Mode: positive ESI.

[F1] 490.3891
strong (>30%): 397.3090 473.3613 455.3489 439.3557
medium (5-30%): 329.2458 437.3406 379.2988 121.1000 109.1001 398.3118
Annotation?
Best ion formula, uncertain: C30H52NO4+. Retention time: 320 s.
Peak formulas, by exact mass: 109.1001 C8H13+ | 329.2458 C22H33O2+ | 379.2988 C27H39O+ | 397.3090 C27H41O2+ (loss of C3H11NO2) | 437.3406 C30H45O2+ (loss of 2 H2O + NH3) | 455.3489 C30H47O3+ (loss of H2O + NH3) | 473.3613 C30H49O4+ (loss of NH3)

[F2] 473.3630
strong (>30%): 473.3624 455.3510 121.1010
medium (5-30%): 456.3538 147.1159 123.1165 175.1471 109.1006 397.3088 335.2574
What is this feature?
Ion formula C30H49O4+; adduct and structure open. Retention time: 319 s.
Peak formulas, by exact mass: 109.1006 C8H13+ | 123.1165 C9H15+ | 147.1159 C11H15+ | 175.1471 C13H19+ | 335.2574 C21H35O3+ | 397.3088 C27H41O2+ (loss of C3H8O2) | 455.3510 C30H47O3+ (loss of H2O) | 473.3624 precursor

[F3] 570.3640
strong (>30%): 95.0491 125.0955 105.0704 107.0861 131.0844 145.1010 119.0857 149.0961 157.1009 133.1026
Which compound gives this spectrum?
Ion C30H52NO9+, likely [M+NH4]+ of C30H48O9; structure open. Retention time: 309 s.
Peak formulas, by exact mass: 95.0491 C6H7O+ | 119.0857 C9H11+ | 125.0955 C8H13O+ | 131.0844 C10H11+ | 145.1010 C11H13+ | 149.0961 C10H13O+ | 157.1009 C12H13+

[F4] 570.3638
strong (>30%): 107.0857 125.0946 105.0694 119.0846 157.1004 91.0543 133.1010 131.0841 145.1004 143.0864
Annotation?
Ion C30H52NO9+, likely [M+NH4]+ of C30H48O9; structure open. Retention time: 286 s.
Peak formulas, by exact mass: 91.0543 C7H7+ | 105.0694 C8H9+ | 107.0857 C8H11+ | 119.0846 C9H11+ | 125.0946 C8H13O+ | 131.0841 C10H11+ | 145.1004 C11H13+ | 157.1004 C12H13+

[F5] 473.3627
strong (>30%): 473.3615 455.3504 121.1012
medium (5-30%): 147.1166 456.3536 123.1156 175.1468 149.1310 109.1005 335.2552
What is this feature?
Ion formula C30H49O4+; adduct and structure open. Retention time: 317 s.
Peak formulas, by exact mass: 109.1005 C8H13+ | 123.1156 C9H15+ | 147.1166 C11H15+ | 149.1310 C11H17+ | 175.1468 C13H19+ | 335.2552 C21H35O3+ | 455.3504 C30H47O3+ (loss of H2O) | 473.3615 precursor

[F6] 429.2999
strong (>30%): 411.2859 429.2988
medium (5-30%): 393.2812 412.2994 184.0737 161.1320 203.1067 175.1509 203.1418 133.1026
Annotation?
Ion formula C27H41O4+; adduct and structure open. Retention time: 351 s.
Peak formulas, by exact mass: 203.1418 C14H19O+ | 411.2859 C27H39O3+ (loss of H2O) | 429.2988 precursor

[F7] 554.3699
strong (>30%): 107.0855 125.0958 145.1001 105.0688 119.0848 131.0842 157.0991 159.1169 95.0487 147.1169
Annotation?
Ion C30H52NO8+, likely [M+NH4]+ of C30H48O8; structure open. Retention time: 266 s.
Peak formulas, by exact mass: 95.0487 C6H7O+ | 105.0688 C8H9+ | 107.0855 C8H11+ | 119.0848 C9H11+ | 125.0958 C8H13O+ | 131.0842 C10H11+ | 145.1001 C11H13+ | 147.1169 C11H15+ | 159.1169 C12H15+
Candidates for C30H48O8 [M+NH4]+, with the chance of each: 17% Pladienolide B, CCC(O)C(C)C1OC1CC(C)C=CC=C(C)C1OC(=O)CC(O)CCC(C)(O)C(OC(C)=O)C=CC1C | 83% none of these

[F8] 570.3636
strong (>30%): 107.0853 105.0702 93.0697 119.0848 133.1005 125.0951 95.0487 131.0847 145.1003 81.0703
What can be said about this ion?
Ion C30H52NO9+, likely [M+NH4]+ of C30H48O9; structure open. Retention time: 293 s.
Peak formulas, by exact mass: 81.0703 C6H9+ | 93.0697 C7H9+ | 95.0487 C6H7O+ | 105.0702 C8H9+ | 107.0853 C8H11+ | 119.0848 C9H11+ | 125.0951 C8H13O+ | 131.0847 C10H11+ | 145.1003 C11H13+

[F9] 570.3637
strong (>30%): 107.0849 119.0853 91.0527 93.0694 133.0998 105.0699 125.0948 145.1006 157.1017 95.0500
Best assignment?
Ion C30H52NO9+, likely [M+NH4]+ of C30H48O9; structure open. Retention time: 291 s.
Peak formulas, by exact mass: 91.0527 C7H7+ | 93.0694 C7H9+ | 105.0699 C8H9+ | 107.0849 C8H11+ | 119.0853 C9H11+ | 125.0948 C8H13O+ | 145.1006 C11H13+

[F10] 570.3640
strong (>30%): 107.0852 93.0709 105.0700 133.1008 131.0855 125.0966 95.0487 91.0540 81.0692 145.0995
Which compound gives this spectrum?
Ion C30H52NO9+, likely [M+NH4]+ of C30H48O9; structure open. Retention time: 282 s.
Peak formulas, by exact mass: 81.0692 C6H9+ | 91.0540 C7H7+ | 95.0487 C6H7O+ | 105.0700 C8H9+ | 107.0852 C8H11+ | 131.0855 C10H11+ | 145.0995 C11H13+

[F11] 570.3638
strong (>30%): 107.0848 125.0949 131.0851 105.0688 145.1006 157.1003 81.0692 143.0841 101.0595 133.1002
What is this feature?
Ion C30H52NO9+, likely [M+NH4]+ of C30H48O9; structure open. Retention time: 279 s.
Peak formulas, by exact mass: 81.0692 C6H9+ | 101.0595 C5H9O2+ | 105.0688 C8H9+ | 107.0848 C8H11+ | 125.0949 C8H13O+ | 131.0851 C10H11+ | 143.0841 C11H11+ | 145.1006 C11H13+ | 157.1003 C12H13+

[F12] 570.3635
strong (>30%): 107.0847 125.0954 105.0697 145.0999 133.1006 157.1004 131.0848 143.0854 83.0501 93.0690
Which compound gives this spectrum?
Ion C30H52NO9+, likely [M+NH4]+ of C30H48O9; structure open. Retention time: 274 s.
Peak formulas, by exact mass: 93.0690 C7H9+ | 105.0697 C8H9+ | 107.0847 C8H11+ | 125.0954 C8H13O+ | 131.0848 C10H11+ | 143.0854 C11H11+ | 145.0999 C11H13+ | 157.1004 C12H13+

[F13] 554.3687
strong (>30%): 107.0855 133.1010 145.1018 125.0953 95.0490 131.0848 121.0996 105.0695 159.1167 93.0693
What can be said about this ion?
Ion C30H52NO8+, likely [M+NH4]+ of C30H48O8; structure open. Retention time: 268 s.
Peak formulas, by exact mass: 93.0693 C7H9+ | 95.0490 C6H7O+ | 105.0695 C8H9+ | 107.0855 C8H11+ | 125.0953 C8H13O+ | 131.0848 C10H11+ | 159.1167 C12H15+
Candidates for C30H48O8 [M+NH4]+, with the chance of each: 17% Pladienolide B, CCC(O)C(C)C1OC1CC(C)C=CC=C(C)C1OC(=O)CC(O)CCC(C)(O)C(OC(C)=O)C=CC1C | 83% none of these

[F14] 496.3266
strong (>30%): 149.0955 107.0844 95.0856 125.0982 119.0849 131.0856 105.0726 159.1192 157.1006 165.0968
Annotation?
Ion formula C27H46NO7+; adduct and structure open. Retention time: 270 s.
Peak formulas, by exact mass: 95.0856 C7H11+ | 107.0844 C8H11+ | 119.0849 C9H11+ | 131.0856 C10H11+ | 149.0955 C10H13O+ | 157.1006 C12H13+

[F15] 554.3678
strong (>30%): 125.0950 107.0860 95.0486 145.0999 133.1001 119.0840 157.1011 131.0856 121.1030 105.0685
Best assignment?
Ion C30H52NO8+, likely [M+NH4]+ of C30H48O8; structure open. Retention time: 298 s.
Peak formulas, by exact mass: 95.0486 C6H7O+ | 105.0685 C8H9+ | 119.0840 C9H11+ | 125.0950 C8H13O+ | 131.0856 C10H11+ | 145.0999 C11H13+ | 157.1011 C12H13+
Candidates for C30H48O8 [M+NH4]+, with the chance of each: 17% Pladienolide B, CCC(O)C(C)C1OC1CC(C)C=CC=C(C)C1OC(=O)CC(O)CCC(C)(O)C(OC(C)=O)C=CC1C | 83% none of these

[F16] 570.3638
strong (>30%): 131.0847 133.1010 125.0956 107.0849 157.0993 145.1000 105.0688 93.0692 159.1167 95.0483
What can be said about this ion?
Ion C30H52NO9+, likely [M+NH4]+ of C30H48O9; structure open. Retention time: 271 s.
Peak formulas, by exact mass: 93.0692 C7H9+ | 95.0483 C6H7O+ | 105.0688 C8H9+ | 107.0849 C8H11+ | 125.0956 C8H13O+ | 131.0847 C10H11+ | 145.1000 C11H13+ | 157.0993 C12H13+ | 159.1167 C12H15+

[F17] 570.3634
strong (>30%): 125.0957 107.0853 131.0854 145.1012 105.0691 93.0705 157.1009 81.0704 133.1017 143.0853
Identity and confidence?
Ion C30H52NO9+, likely [M+NH4]+ of C30H48O9; structure open. Retention time: 285 s.
Peak formulas, by exact mass: 81.0704 C6H9+ | 105.0691 C8H9+ | 107.0853 C8H11+ | 125.0957 C8H13O+ | 131.0854 C10H11+ | 143.0853 C11H11+ | 145.1012 C11H13+ | 157.1009 C12H13+

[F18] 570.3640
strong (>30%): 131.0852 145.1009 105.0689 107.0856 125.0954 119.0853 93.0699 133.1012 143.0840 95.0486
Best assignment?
Ion C30H52NO9+, likely [M+NH4]+ of C30H48O9; structure open. Retention time: 280 s.
Peak formulas, by exact mass: 93.0699 C7H9+ | 95.0486 C6H7O+ | 105.0689 C8H9+ | 107.0856 C8H11+ | 119.0853 C9H11+ | 125.0954 C8H13O+ | 131.0852 C10H11+ | 143.0840 C11H11+ | 145.1009 C11H13+

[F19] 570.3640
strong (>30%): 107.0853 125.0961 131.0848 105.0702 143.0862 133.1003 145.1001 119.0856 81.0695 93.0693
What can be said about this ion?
Ion C30H52NO9+, likely [M+NH4]+ of C30H48O9; structure open. Retention time: 283 s.
Peak formulas, by exact mass: 81.0695 C6H9+ | 93.0693 C7H9+ | 105.0702 C8H9+ | 107.0853 C8H11+ | 119.0856 C9H11+ | 125.0961 C8H13O+ | 131.0848 C10H11+ | 145.1001 C11H13+

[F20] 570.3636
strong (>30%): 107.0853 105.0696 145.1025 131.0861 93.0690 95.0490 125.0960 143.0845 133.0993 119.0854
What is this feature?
Ion C30H52NO9+, likely [M+NH4]+ of C30H48O9; structure open. Retention time: 289 s.
Peak formulas, by exact mass: 93.0690 C7H9+ | 95.0490 C6H7O+ | 105.0696 C8H9+ | 107.0853 C8H11+ | 119.0854 C9H11+ | 125.0960 C8H13O+ | 143.0845 C11H11+

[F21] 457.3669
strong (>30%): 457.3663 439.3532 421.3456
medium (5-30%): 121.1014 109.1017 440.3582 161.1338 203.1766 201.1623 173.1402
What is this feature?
Ion formula C30H49O3+; adduct and structure open. Retention time: 288 s.
Peak formulas, by exact mass: 201.1623 C15H21+ | 421.3456 C30H45O+ (loss of 2 H2O) | 439.3532 C30H47O2+ (loss of H2O) | 457.3663 precursor
Candidates for C30H48O3 [M+H]+, with the chance of each: 10% niloticin, CC(CC(O)C1OC1(C)C)C1CCC2(C)C3=CCC4C(C)(C)C(=O)CCC4(C)C3CCC12C | 90% none of these

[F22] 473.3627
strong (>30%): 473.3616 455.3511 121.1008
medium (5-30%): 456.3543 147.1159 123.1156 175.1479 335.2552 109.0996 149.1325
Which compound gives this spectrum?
Ion formula C30H49O4+; adduct and structure open. Retention time: 317 s.
Peak formulas, by exact mass: 109.0996 C8H13+ | 123.1156 C9H15+ | 147.1159 C11H15+ | 149.1325 C11H17+ | 175.1479 C13H19+ | 335.2552 C21H35O3+ | 455.3511 C30H47O3+ (loss of H2O) | 473.3616 precursor

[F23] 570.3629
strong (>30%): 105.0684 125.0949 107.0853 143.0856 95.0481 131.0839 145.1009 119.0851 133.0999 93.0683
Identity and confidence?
Ion formula C30H52NO9+; adduct and structure open. Retention time: 292 s.
Peak formulas, by exact mass: 95.0481 C6H7O+ | 105.0684 C8H9+ | 107.0853 C8H11+ | 119.0851 C9H11+ | 125.0949 C8H13O+ | 131.0839 C10H11+ | 143.0856 C11H11+ | 145.1009 C11H13+

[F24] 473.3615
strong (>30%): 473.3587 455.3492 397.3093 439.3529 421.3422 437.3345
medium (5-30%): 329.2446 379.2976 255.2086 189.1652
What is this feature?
Ion formula C30H49O4+; adduct and structure open. Class: Prenol lipids. Retention time: 267 s.
Peak formulas, by exact mass: 255.2086 C19H27+ | 329.2446 C22H33O2+ | 379.2976 C27H39O+ (loss of C3H10O3) | 397.3093 C27H41O2+ (loss of C3H8O2) | 455.3492 C30H47O3+ (loss of H2O) | 473.3587 precursor

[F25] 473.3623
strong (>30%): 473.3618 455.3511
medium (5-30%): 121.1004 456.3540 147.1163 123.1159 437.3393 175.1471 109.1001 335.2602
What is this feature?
Ion formula C30H49O4+; adduct and structure open. Retention time: 315 s.
Peak formulas, by exact mass: 109.1001 C8H13+ | 123.1159 C9H15+ | 147.1163 C11H15+ | 175.1471 C13H19+ | 437.3393 C30H45O2+ (loss of 2 H2O) | 455.3511 C30H47O3+ (loss of H2O) | 473.3618 precursor

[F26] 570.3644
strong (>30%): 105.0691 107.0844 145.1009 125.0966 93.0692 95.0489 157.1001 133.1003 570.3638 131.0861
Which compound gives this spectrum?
Ion C30H52NO9+, likely [M+NH4]+ of C30H48O9; structure open. Retention time: 279 s.
Peak formulas, by exact mass: 93.0692 C7H9+ | 95.0489 C6H7O+ | 105.0691 C8H9+ | 107.0844 C8H11+ | 145.1009 C11H13+ | 157.1001 C12H13+ | 570.3638 precursor

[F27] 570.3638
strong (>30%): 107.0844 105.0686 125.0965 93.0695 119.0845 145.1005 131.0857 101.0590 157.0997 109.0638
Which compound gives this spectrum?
Ion C30H52NO9+, likely [M+NH4]+ of C30H48O9; structure open. Retention time: 281 s.
Peak formulas, by exact mass: 93.0695 C7H9+ | 101.0590 C5H9O2+ | 105.0686 C8H9+ | 107.0844 C8H11+ | 109.0638 C7H9O+ | 119.0845 C9H11+ | 131.0857 C10H11+ | 145.1005 C11H13+ | 157.0997 C12H13+

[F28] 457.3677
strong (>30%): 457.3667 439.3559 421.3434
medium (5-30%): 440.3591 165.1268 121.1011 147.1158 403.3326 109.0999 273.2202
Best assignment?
Ion C30H49O3+, likely [M+H]+ of C30H48O3; structure open. Retention time: 310 s.
Peak formulas, by exact mass: 109.0999 C8H13+ | 147.1158 C11H15+ | 165.1268 C11H17O+ | 273.2202 C19H29O+ | 403.3326 C30H43+ (loss of 3 H2O) | 421.3434 C30H45O+ (loss of 2 H2O) | 439.3559 C30H47O2+ (loss of H2O) | 457.3667 precursor

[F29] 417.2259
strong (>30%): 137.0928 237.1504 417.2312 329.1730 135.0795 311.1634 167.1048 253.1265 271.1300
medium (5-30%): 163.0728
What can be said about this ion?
Unassigned. Retention time: 294 s.

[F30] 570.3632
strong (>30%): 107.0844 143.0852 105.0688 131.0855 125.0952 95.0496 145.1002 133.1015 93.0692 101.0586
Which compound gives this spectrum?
Ion C30H52NO9+, likely [M+NH4]+ of C30H48O9; structure open. Retention time: 284 s.
Peak formulas, by exact mass: 93.0692 C7H9+ | 95.0496 C6H7O+ | 101.0586 C5H9O2+ | 105.0688 C8H9+ | 107.0844 C8H11+ | 125.0952 C8H13O+ | 131.0855 C10H11+ | 143.0852 C11H11+ | 145.1002 C11H13+

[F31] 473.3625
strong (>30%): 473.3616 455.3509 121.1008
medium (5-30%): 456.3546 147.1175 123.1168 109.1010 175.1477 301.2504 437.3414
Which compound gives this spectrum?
Ion formula C30H49O4+; adduct and structure open. Retention time: 316 s.
Peak formulas, by exact mass: 109.1010 C8H13+ | 123.1168 C9H15+ | 175.1477 C13H19+ | 301.2504 C21H33O+ | 455.3509 C30H47O3+ (loss of H2O) | 473.3616 precursor

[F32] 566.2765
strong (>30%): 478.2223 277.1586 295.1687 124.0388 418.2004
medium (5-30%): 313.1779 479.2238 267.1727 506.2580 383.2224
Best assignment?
No annotation. Retention time: 343 s.

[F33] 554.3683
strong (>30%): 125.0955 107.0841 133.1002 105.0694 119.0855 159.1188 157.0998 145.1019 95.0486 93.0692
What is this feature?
Ion C30H52NO8+, likely [M+NH4]+ of C30H48O8; structure open. Retention time: 265 s.
Peak formulas, by exact mass: 93.0692 C7H9+ | 95.0486 C6H7O+ | 105.0694 C8H9+ | 107.0841 C8H11+ | 119.0855 C9H11+ | 125.0955 C8H13O+ | 157.0998 C12H13+
Candidates for C30H48O8 [M+NH4]+, with the chance of each: 8% Pladienolide B, CCC(O)C(C)C1OC1CC(C)C=CC=C(C)C1OC(=O)CC(O)CCC(C)(O)C(OC(C)=O)C=CC1C | 6% CCC(O)C(C)C1OC1CC(C)(O)C=CC=C(C)C1OC(=O)CC(O)CCC(C)C(OC(C)=O)C=CC1C | 86% none of these

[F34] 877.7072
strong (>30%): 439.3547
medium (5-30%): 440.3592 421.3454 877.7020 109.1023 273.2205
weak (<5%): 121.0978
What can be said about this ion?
Not annotated. Retention time: 300 s.

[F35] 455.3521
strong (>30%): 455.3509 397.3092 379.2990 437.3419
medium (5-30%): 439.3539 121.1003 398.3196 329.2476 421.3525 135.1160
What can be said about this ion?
Ion formula C30H47O3+; adduct and structure open. Retention time: 269 s.
Peak formulas, by exact mass: 135.1160 C10H15+ | 379.2990 C27H39O+ (loss of C3H8O2) | 397.3092 C27H41O2+ (loss of C3H6O) | 455.3509 precursor

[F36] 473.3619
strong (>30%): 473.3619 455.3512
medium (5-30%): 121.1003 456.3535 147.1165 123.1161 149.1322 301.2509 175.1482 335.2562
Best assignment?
Ion formula C30H49O4+; adduct and structure open. Retention time: 318 s.
Peak formulas, by exact mass: 123.1161 C9H15+ | 147.1165 C11H15+ | 149.1322 C11H17+ | 301.2509 C21H33O+ | 335.2562 C21H35O3+ | 455.3512 C30H47O3+ (loss of H2O) | 473.3619 precursor

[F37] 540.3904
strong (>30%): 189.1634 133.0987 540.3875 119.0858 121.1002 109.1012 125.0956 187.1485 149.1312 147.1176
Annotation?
Ion formula C30H54NO7+; adduct and structure open. Retention time: 337 s.
Peak formulas, by exact mass: 109.1012 C8H13+ | 119.0858 C9H11+ | 125.0956 C8H13O+ | 149.1312 C11H17+ | 189.1634 C14H21+ | 540.3875 precursor

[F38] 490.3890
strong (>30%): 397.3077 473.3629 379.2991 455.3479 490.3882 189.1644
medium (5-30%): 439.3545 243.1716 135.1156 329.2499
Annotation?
Ion C30H52NO4+, likely [M+NH4]+ of C30H48O4; structure open. Retention time: 270 s.
Peak formulas, by exact mass: 135.1156 C10H15+ | 379.2991 C27H39O+ | 397.3077 C27H41O2+ (loss of C3H11NO2) | 455.3479 C30H47O3+ (loss of H2O + NH3) | 490.3882 precursor

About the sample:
Sample origin: Euphorbia amygdaloides
Mass spectrometer: Maxis II q-TOF
Preparation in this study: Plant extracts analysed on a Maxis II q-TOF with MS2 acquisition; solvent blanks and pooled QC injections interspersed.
Data set: Various plant parts
Keywords: Euphorbia, LC-MS
